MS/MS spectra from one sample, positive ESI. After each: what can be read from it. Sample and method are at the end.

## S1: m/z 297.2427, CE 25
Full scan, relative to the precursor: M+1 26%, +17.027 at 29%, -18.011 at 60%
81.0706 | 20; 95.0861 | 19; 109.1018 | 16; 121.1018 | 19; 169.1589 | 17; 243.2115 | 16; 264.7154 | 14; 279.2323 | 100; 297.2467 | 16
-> Ion formula C18H33O3+; adduct and structure open. RT = 2.7 min

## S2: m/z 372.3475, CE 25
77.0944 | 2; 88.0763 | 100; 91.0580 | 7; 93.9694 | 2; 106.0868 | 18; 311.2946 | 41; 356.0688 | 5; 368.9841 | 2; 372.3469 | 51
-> Fragment formulas: 106.0868 C4H12NO2+, 88.0763 C4H10NO+. Likely formula C22H45NO3 ([M+H]+, ion C22H46NO3+). Likely class: Fatty Acyls. RT = 2.7 min.
Chance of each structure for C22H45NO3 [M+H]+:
- N,N-bis(2-hydroxyethyl)octadecanamide, CCCCCCCCCCCCCCCCCC(=O)N(CCO)CCO: 0.28
- 2-(2-hydroxyethylamino)ethyl octadecanoate, CCCCCCCCCCCCCCCCCC(=O)OCCNCCO: 0.24
- something else: 0.48

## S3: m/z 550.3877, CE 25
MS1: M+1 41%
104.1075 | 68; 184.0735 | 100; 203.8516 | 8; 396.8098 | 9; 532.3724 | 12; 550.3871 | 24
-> Peaks explained: 184.0735 C5H15NO4P+, 104.1075 C5H14NO+. Fragments are those of a lysophosphatidylcholine. Mass fits LPC 20:1, C28H56NO7P, as [M+H]+. RT = 2.7 min

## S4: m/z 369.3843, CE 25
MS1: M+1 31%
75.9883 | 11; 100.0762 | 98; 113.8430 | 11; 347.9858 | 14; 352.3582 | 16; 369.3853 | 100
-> Peaks explained: 352.3582 C23H46NO+, 100.0762 C5H10NO+. Ion formula C23H49N2O+; adduct and structure open. RT = 2.8 min

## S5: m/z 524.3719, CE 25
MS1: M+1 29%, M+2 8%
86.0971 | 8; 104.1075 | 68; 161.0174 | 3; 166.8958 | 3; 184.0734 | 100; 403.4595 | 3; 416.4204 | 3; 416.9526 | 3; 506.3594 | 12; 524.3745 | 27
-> Fragments: 184.0734 C5H15NO4P+, 104.1075 C5H14NO+, 86.0971 C5H12N+. LPC 18:0, C26H54NO7P, [M+H]+; lysophosphatidylcholine by its class-specific fragments. RT = 2.8 min

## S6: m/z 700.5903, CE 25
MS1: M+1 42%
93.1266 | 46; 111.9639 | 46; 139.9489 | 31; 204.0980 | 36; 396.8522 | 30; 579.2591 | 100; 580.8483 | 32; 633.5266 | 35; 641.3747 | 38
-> No confident match or formula. RT = 2.8 min

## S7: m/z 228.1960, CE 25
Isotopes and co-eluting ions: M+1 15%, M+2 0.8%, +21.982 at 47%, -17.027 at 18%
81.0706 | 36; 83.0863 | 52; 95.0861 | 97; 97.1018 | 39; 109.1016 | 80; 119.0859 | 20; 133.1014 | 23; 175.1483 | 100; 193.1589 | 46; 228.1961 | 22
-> Fragments: 175.1483 C13H19+, 95.0861 C7H11+. Ion formula C13H26NO2+; adduct and structure open. Likely class: Fatty Acyls. RT = 2.8 min

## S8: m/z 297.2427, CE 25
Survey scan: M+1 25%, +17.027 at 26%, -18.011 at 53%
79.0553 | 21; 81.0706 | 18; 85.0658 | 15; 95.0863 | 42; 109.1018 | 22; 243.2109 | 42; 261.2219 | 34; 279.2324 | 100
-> Assigned ions: 279.2324 C18H31O2+, 261.2219 C18H29O+, 95.0863 C7H11+. Ion formula C18H33O3+; adduct and structure open. RT = 2.8 min

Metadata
MS platform: Thermo Q Exactive Orbitrap
Run type: pooled QC
Method: positive ion mode
Run details: chromatography: Reversed phase; ACQUITY UPLC CSH C18 (150 x 2.1mm,1.7um); material: Renal cancer cells (RCC4); sample source: Renal cancer cells (RCC4) Factor Value[Ion
Dataset: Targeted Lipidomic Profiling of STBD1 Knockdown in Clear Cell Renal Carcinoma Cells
